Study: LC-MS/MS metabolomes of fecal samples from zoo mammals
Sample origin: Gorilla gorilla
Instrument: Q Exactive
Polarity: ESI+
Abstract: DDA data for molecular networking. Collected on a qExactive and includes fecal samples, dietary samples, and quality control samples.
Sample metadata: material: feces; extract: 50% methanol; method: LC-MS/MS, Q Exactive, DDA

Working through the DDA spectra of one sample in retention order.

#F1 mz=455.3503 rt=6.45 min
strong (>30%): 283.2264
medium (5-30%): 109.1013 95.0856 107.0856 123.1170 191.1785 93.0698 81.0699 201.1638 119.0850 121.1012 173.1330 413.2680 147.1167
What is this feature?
The ion is C30H47O3+. Likely class: Prenol lipids.
Fragment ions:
  81.0699: C6H9+
  93.0698: C7H9+
  95.0856: C7H11+
  107.0856: C8H11+
  109.1013: C8H13+
  119.0850: C9H11+
  121.1012: C9H13+
  123.1170: C9H15+
  147.1167: C11H15+
  173.1330: C13H17+
  191.1785: C14H23+
  201.1638: C15H21+
  283.2264: C17H31O3+

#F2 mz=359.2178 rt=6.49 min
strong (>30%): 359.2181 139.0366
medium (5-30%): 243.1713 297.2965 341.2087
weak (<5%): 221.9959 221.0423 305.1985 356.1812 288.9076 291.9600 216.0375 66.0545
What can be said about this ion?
Ion C20H32NaO4+, likely [M+Na]+ of C20H32O4; structure open.
Fragment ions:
  139.0366: C5H8NaO3+
  243.1713: C15H24NaO+
  341.2087: C20H30NaO3+ (loss of H2O)
  359.2181: C20H32NaO4+ (precursor)

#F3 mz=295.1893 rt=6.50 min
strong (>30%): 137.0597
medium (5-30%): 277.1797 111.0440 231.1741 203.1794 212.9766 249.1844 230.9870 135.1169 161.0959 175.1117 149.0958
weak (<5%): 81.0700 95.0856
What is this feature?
The ion is C17H27O4+.
Fragment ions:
  81.0700: C6H9+
  95.0856: C7H11+
  111.0440: C6H7O2+
  135.1169: C10H15+
  137.0597: C8H9O2+
  149.0958: C10H13O+
  161.0959: C11H13O+
  175.1117: C12H15O+
  203.1794: C15H23+ (loss of C2H4O4)
  231.1741: C16H23O+ (loss of CH2O2 + H2O)
  249.1844: C16H25O2+ (loss of CH2O2)
  277.1797: C17H25O3+ (loss of H2O)

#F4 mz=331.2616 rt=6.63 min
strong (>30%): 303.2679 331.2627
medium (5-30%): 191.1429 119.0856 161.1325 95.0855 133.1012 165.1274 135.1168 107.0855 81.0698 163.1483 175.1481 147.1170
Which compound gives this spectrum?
The ion is C22H35O2+.
Fragment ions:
  81.0698: C6H9+
  95.0855: C7H11+
  107.0855: C8H11+
  119.0856: C9H11+
  133.1012: C10H13+
  135.1168: C10H15+
  147.1170: C11H15+
  161.1325: C12H17+
  163.1483: C12H19+
  165.1274: C11H17O+
  175.1481: C13H19+
  191.1429: C13H19O+
  303.2679: C21H35O+ (loss of CO)
  331.2627: C22H35O2+ (precursor)

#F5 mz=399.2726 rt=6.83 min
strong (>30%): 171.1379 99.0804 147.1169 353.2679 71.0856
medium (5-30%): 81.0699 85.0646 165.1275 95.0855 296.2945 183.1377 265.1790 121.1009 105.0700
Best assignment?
The ion is C22H39O6+.
Fragment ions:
  71.0856: C5H11+
  81.0699: C6H9+
  85.0646: C5H9O+
  95.0855: C7H11+
  99.0804: C6H11O+
  105.0700: C8H9+
  121.1009: C9H13+
  147.1169: C11H15+
  165.1275: C11H17O+
  171.1379: C10H19O2+
  183.1377: C11H19O2+
  265.1790: C16H25O3+
  353.2679: C21H37O4+ (loss of CH2O2)
